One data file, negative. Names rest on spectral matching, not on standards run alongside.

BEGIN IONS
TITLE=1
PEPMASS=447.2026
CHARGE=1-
57.0345 16 C3H5O-
59.0139 21 C2H3O2-
71.0138 9 C3H3O2-
75.0087 6 C2H3O3-
81.0347 28 C5H5O-
83.0140 8 C4H3O2-
85.0297 4
99.0089 6 C4H3O3-
101.0248 4
123.0453 8 C7H7O2-
125.0246 100 C6H5O3-
147.0453 5 C9H7O2-
148.0532 22 C9H8O2-•
211.1344 7 C12H19O3-
227.0348 5 C13H7O4-
235.1703 4 C15H23O2-
243.1965 13
255.0301 7
271.0256 8
277.1808 11 C17H25O3-
284.0335 4
299.9922 4
300.0281 13
301.0350 10
303.1598 9
317.2119 4
321.1708 62 C18H25O5-
322.1735 6
327.1606 4
359.2229 4
371.1499 11
387.2388 10
403.2130 17 C23H31O6- loss of CO2
405.2492 15
429.1935 10 C24H29O7- loss of H2O
447.2025 14 C24H31O8- precursor
END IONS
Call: Ion formula C24H31O8-; adduct and structure open. Energy setting: 27.5.

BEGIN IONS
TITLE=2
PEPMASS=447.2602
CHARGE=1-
55.0188 2 C3H3O-
57.0346 4 C3H5O-
59.0139 34 C2H3O2-
71.0139 13 C3H3O2-
72.9932 2 C2HO3-
73.0295 5 C3H5O2-
81.0347 3 C5H5O-
83.0139 6 C4H3O2-
85.0296 7 C4H5O2-
87.0090 3 C3H3O3-
89.0245 1
95.0139 2
99.0090 2
101.0245 9 C4H5O3-
113.0244 3 C5H5O3-
123.0453 8 C7H7O2-
125.0246 27 C6H5O3-
167.0351 18 C8H7O4-
197.1911 2
225.1859 1
243.1964 35 C14H27O3-
244.2004 3
255.0301 2
271.0245 2
279.1602 2
284.0322 1
285.2074 2
300.0268 3
301.0361 3
387.2390 22 C20H35O7- loss of C2H4O2
388.2420 2
403.2130 5
405.2496 49 C20H37O8- loss of C2H2O
406.2526 8
429.1935 3
447.2598 100 C22H39O9- precursor
END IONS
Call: Ion formula C22H39O9-; adduct and structure open. Energy setting: 27.5.

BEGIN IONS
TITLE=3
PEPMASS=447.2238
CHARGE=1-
57.0345 2
59.0138 100 C2H3O2-
71.0139 13 C3H3O2-
73.0295 11 C3H5O2-
83.0138 3
85.0295 3
89.0245 7 C3H5O3-
101.0245 10 C4H5O3-
113.0247 9 C5H5O3-
119.0350 3
161.0456 4
387.2013 4
END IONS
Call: Ion formula C21H35O10-; adduct and structure open. Likely class: Prenol lipids. Energy setting: 27.5.

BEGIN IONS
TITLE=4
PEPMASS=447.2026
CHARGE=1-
57.0345 17 C3H5O-
59.0138 15 C2H3O2-
71.0138 4 C3H3O2-
81.0346 32 C5H5O-
83.0139 10 C4H3O2-
83.0503 6 C5H7O-
85.0295 5 C4H5O2-
107.0504 5 C7H7O-
109.0296 6 C6H5O2-
125.0246 100 C6H5O3-
148.0534 8
151.0405 5 C8H7O3-
153.0197 5 C7H5O4-
167.1442 7 C11H19O-
191.1441 4 C13H19O-
193.1595 4
207.1752 6 C14H23O-
211.1340 6 C12H19O3-
233.1549 6 C15H21O2-
235.1704 5 C15H23O2-
255.0299 8
271.0244 7
277.1806 10
293.1775 4 C17H25O4-
300.0274 12
301.0350 9
303.1602 4
319.1910 6
321.1706 50
322.1736 6
385.2009 6
387.2403 4
403.2139 5 C23H31O6- loss of CO2
405.2492 6
429.1919 12
447.2036 16 C24H31O8- precursor
END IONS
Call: Ion formula C24H31O8-; adduct and structure open. Energy setting: 27.5.

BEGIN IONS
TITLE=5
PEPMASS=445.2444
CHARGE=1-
55.0188 2
57.0344 2
58.0058 1
59.0138 69 C2H3O2-
71.0138 31 C3H3O2-
72.9933 2
73.0294 19 C3H5O2-
75.0088 5 C2H3O3-
83.0139 9 C4H3O2-
85.0296 9 C4H5O2-
87.0089 4 C3H3O3-
89.0245 6 C3H5O3-
95.0140 2
97.0297 2
99.0088 2
101.0244 20 C4H5O3-
113.0246 8 C5H5O3-
119.0351 2
121.0294 2
125.0243 3
141.0921 3 C8H13O2-
143.0349 2
161.0245 2
161.0452 2
223.1702 17 C14H23O2-
241.1808 16 C14H25O3-
242.1853 1
271.0246 2
299.0197 2
300.0270 2
385.2233 14 C20H33O7- loss of C2H4O2
386.2271 2
403.2336 33
404.2366 4
445.2442 100 C22H37O9- precursor
END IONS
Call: Ion formula C22H37O9-; adduct and structure open. Energy setting: 27.5.

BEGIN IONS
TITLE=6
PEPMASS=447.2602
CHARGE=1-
57.0343 2
59.0138 35 C2H3O2-
70.0135 2
71.0139 15 C3H3O2-
72.9931 2 C2HO3-
73.0295 5 C3H5O2-
75.0088 5 C2H3O3-
83.0138 3 C4H3O2-
85.0295 9 C4H5O2-
87.0088 4 C3H3O3-
89.0246 3 C3H5O3-
99.0090 4 C4H3O3-
101.0245 9 C4H5O3-
113.0245 5 C5H5O3-
124.0168 2
125.0244 2
148.0532 6 C9H8O2-•
211.1343 2 C12H19O3-
225.1857 2
227.0359 3
243.1965 38 C14H27O3-
244.2003 3
255.0305 5
271.0243 5
284.0327 3
285.0395 2
299.9912 2
300.0280 8
301.0352 6
311.2596 2
371.1496 3
387.2390 23 C20H35O7- loss of C2H4O2
388.2424 3
405.2495 57 C20H37O8- loss of C2H2O
406.2527 9
447.2596 100 C22H39O9- precursor
END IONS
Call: Ion formula C22H39O9-; adduct and structure open. Energy setting: 27.5.

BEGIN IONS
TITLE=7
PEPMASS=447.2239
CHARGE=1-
59.0138 100 C2H3O2-
61.9884 2
71.0139 18 C3H3O2-
75.0089 3
85.0294 3
89.0245 21 C3H5O3-
101.0244 9 C4H5O3-
113.0245 7 C5H5O3-
119.0352 10 C4H7O4-
143.0355 2
161.0456 5 C6H9O5-
179.0561 7 C6H11O6-
387.2019 7
END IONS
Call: Ion formula C21H35O10-; adduct and structure open. Likely class: Prenol lipids. Energy setting: 27.5.

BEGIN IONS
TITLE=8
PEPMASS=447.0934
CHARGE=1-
59.0138 3
151.0040 4
227.0351 51 C13H7O4-
228.0392 5
255.0300 70
256.0359 11
257.0435 2
284.0327 78 C15H8O6-•
285.0392 26
286.0439 2
447.0933 100 C21H19O11- precursor
END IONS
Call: Neutral formula C21H20O11 ([M-H]-); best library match Kaempferol-3-O-glucoside, SMILES O=c1c(OC2OC(CO)C(O)C(O)C2O)c(-c2ccc(O)cc2)oc2cc(O)cc(O)c12. Regioisomers cannot be ruled out by MS2. (Phenylpropanoids and polyketides > Flavonoids). Energy setting: 27.5.

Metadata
Species named by the depositors: Nephrolepis auriculata
Instrument: Q Exactive
Data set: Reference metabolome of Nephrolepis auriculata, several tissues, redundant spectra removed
